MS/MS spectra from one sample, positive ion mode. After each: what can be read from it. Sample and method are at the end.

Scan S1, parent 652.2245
121.0283 4 C7H5O2+
238.1089 8 C12H16NO4+
246.0766 6 C13H12NO4+
247.0582 8
264.0871 20 C13H14NO5+
271.0624 4
288.0874 4 C15H14NO5+
337.0996 6 C9H21O13+
348.1089 9 C17H18NO7+
365.1084 6 C14H21O11+
366.1195 13 C17H20NO8+
382.1310 8 C21H20NO6+
384.1278 5 C17H22NO9+
400.1391 27 C21H22NO7+
401.1435 8
484.1600 5 C25H26NO9+
502.1723 20 C25H28NO10+
503.1723 6 C29H27O8+
520.1810 10 C25H30NO11+
532.1804 5 C26H30NO11+
634.2181 4
652.2241 100 C30H38NO15+ (precursor)
-> Ion C30H38NO15+, likely [M+H]+ of C30H37NO15; structure open. tR 118 s.

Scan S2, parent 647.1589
207.0652 5 C11H11O4+
319.0860 5
337.0660 5
337.1099 8 C11H22NaO10+
338.1027 7
409.0723 9
433.0968 5
447.0567 5 C20H15O12+
481.1268 11
489.0689 5 C22H17O13+
509.1217 8
527.0885 6
527.1213 8 C26H23O12+
539.1150 5 C25H24NaO12+
557.1352 9
575.1168 6
629.1467 31 C28H30NaO15+ loss of H2O
630.1558 10 C28H31NaO15+•
644.1471 9
644.6409 11
645.6545 5
647.1633 100 C28H32NaO16+ (precursor)
-> The ion is C28H32NaO16+. tR 120 s.

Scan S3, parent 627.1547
85.0287 3
145.0502 4 C6H9O4+
163.0590 2
303.0508 100 C15H11O7+
304.0538 17
465.1027 12 C21H21O12+
466.1061 3
625.1757 2
-> Quercetin 3-O-sophoroside, O=c1c(OC2OC(CO)C(O)C(O)C2OC2OC(CO)C(O)C(O)C2O)c(-c2ccc(O)c(O)c2)oc2cc(O)cc(O)c12 or a close isomer (C27H30O17, [M+H]+). Class: Flavonoids. tR 128 s.
Structure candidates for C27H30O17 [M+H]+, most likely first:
- q-Gal-glu, O=c1c(OC2OC(CO)C(O)C(O)C2O)c(-c2ccc(O)c(O)c2)oc2cc(OC3OC(CO)C(O)C(O)C3O)cc(O)c12 (24%)
- Quercetin 3-gentiobioside, O=c1c(OC2OC(COC3OC(CO)C(O)C(O)C3O)C(O)C(O)C2O)c(-c2ccc(O)c(O)c2)oc2cc(O)cc(O)c12 (7%)
- Quercetin 3-O-sophoroside, O=c1c(OC2OC(CO)C(O)C(O)C2OC2OC(CO)C(O)C(O)C2O)c(-c2ccc(O)c(O)c2)oc2cc(O)cc(O)c12 (7%)
- Quercetin-3,4'-O-di-beta-glucoside, O=c1c(OC2OC(CO)C(O)C(O)C2O)c(-c2ccc(OC3OC(CO)C(O)C(O)C3O)c(O)c2)oc2cc(O)cc(O)c12 (4%)
- Quercetin 3-beta-laminaribioside, O=c1c(OC2OC(CO)C(O)C(OC3OC(CO)C(O)C(O)C3O)C2O)c(-c2ccc(O)c(O)c2)oc2cc(O)cc(O)c12 (4%)
- something else (54%)

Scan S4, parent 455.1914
85.0291 5 C4H5O2+
105.0161 4
123.1167 5 C9H15+
127.0388 9 C6H7O3+
140.0675 5
144.0954 4
145.1017 12 C11H13+
147.1166 5 C11H15+
148.1202 5
171.1159 7
173.1344 4
189.1278 100 C13H17O+
190.1333 5
207.0925 4
207.1390 16 C13H19O2+
208.1386 5
231.0531 5
249.0629 4
260.0472 4
369.1365 4
411.1671 4
453.1759 6
-> The ion is C22H31O10+. tR 135 s.

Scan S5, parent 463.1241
243.0661 2
298.0500 2
300.0621 2
312.0636 3
313.0706 16 C17H13O6+
314.0770 9
325.0691 3
327.0864 3
328.0590 6
329.0626 2
343.0819 31 C18H15O7+
344.0847 6
353.1013 2 C20H17O6+
367.0818 5 C20H15O7+ loss of C2H8O4
373.0945 4
397.0929 4 C21H17O8+ loss of CH6O3
409.0899 3
427.1031 12 C22H19O9+ loss of 2 H2O
428.1069 3
445.1124 12 C22H21O10+ loss of H2O
446.1153 3
463.1242 100 C22H23O11+ (precursor)
-> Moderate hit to Scoparin, O(C)c1cc(-c2cc(=O)c3c(O)cc(O)c(C4OC(CO)C(O)C(O)C4O)c3o2)ccc1O; C22H22O11 as [M+H]+. The formula is firmer than the structure. The spectrum does not separate it from Isoscoparin (COc1cc(-c2cc(=O)c3c(O)c(C4OC(CO)C(O)C(O)C4O)c(O)cc3o2)ccc1O). (Flavonoids). tR 152 s.

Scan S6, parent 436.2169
85.0281 22 C4H5O2+
93.0681 39
97.0274 21
97.0630 14
105.0193 32 C3H5O4+
107.0863 32 C8H11+
127.0366 10
135.1174 100 C10H15+
136.1179 10
137.1331 13 C10H17+
145.0491 45 C6H9O4+
153.1259 13
154.1259 10
159.0300 21 C6H7O5+
231.0498 27 C9H11O7+
249.0607 40 C9H13O8+
258.1114 31 C12H18O6+•
261.1478 11 C16H21O3+
276.1298 18
401.1854 23
434.1194 11
434.1509 31
-> Ion C19H34NO10+, likely [M+NH4]+ of C19H30O10; structure open. Class: Prenol lipids. tR 159 s.
Structure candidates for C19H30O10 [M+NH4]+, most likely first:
- CC(C)C1=CC(OC2OC(COC(=O)CC(=O)O)C(O)C(O)C2O)C(C)(O)CC1 (15%)
- CC(C)C1=C(OC2OC(COC(=O)CC(=O)O)C(O)C(O)C2O)CC(C)(O)CC1 (6%)
- something else (79%)

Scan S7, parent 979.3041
147.0441 2
175.0396 12 C10H7O3+
195.0300 2
207.0654 100 C11H11O4+
208.0677 12
303.0848 11
345.0955 3
351.1055 2
353.1229 3
369.1177 25 C17H21O9+
370.1243 3
413.1199 2
449.1390 4
465.1400 3
479.1533 2
515.1733 3
671.1986 3
672.1905 2
817.2507 2
-> Ion C45H55O24+, likely [M+H]+ of C45H54O24; structure open. tR 182 s.

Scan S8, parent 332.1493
83.0492 32 C5H7O+
83.0858 9 C6H11+
101.0549 8
107.0825 7
119.0873 8
121.0305 8
149.0604 100 C9H9O2+
150.0605 30
167.0546 8
167.1032 30
168.1098 20
187.0772 7
187.1364 7
232.0827 8
270.2856 7
273.1572 6
277.2196 14
284.9788 8
290.9612 9
308.8511 8
308.8908 9
330.2972 6
-> The ion is C18H22NO5+. tR 381 s.

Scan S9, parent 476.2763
120.0957 9
142.0274 7 C2H9NO4P+
218.1273 8
222.9583 6
251.0723 6
261.2231 8
269.0806 6
285.0170 8
294.9021 6
294.9782 6
330.1099 8
332.1194 7
335.2598 41 C21H35O3+
336.2599 12
367.1782 6
367.2582 7
418.9580 8
421.1684 9
458.2698 14
459.2661 16
473.2225 9
476.2756 100 C23H43NO7P+ (precursor)
-> lysophosphatidylethanolamine; LPE 18:3; C23H42NO7P; [M+H]+. Double-bond position and branching are not determined. tR 388 s.

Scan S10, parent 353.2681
95.0864 10 C7H11+
107.0856 12 C8H11+
119.0877 10
121.1015 11 C9H13+
123.1195 8
131.0843 7
135.1132 9
145.1017 15 C11H13+
147.1169 9 C11H15+
149.1335 9 C11H17+
151.1081 6
161.1395 16
163.1492 12 C12H19+
179.1492 6
195.0483 7
196.1266 7
243.2083 16
261.2214 97 C18H29O+ loss of C3H8O3
335.2546 6
336.2567 8
349.0517 7
353.2705 100 C21H37O4+ (precursor)
-> The ion is C21H37O4+. tR 422 s.

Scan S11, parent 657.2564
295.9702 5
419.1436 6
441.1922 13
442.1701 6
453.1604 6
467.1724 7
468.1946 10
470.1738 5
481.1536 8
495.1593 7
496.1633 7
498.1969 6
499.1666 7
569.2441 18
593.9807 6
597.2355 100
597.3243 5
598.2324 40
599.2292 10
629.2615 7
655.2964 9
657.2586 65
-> No confident match or formula. tR 509 s.

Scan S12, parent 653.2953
253.8735 3
282.1365 3
337.1042 3
385.7105 3
447.2116 6
457.1963 3
471.1820 3
471.2200 3
475.2189 6
476.2141 4 C34H26N3+
519.2484 6 C30H35N2O6+
547.2276 18
548.2420 4
549.2401 5 C34H33N2O5+
575.2720 4
576.2421 5
607.1607 3
607.2547 100 C35H35N4O6+ loss of C2H6O
608.2592 26
609.2580 6
651.2838 5
653.3026 9 C37H41N4O7+ (precursor)
-> Ion C37H41N4O7+, likely [M+H]+ of C37H40N4O7; structure open. Class: Tetrapyrroles and derivatives. tR 568 s.

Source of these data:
Sample origin: Citrus sinensis
Acquired on: maXis 4G
Preparation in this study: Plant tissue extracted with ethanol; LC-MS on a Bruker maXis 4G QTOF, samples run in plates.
Sample metadata: genotype: rootstock: Swingle; hlb disease rating: 2.5; strain: Valencia; health: Unclassified; material: Leaf
Study: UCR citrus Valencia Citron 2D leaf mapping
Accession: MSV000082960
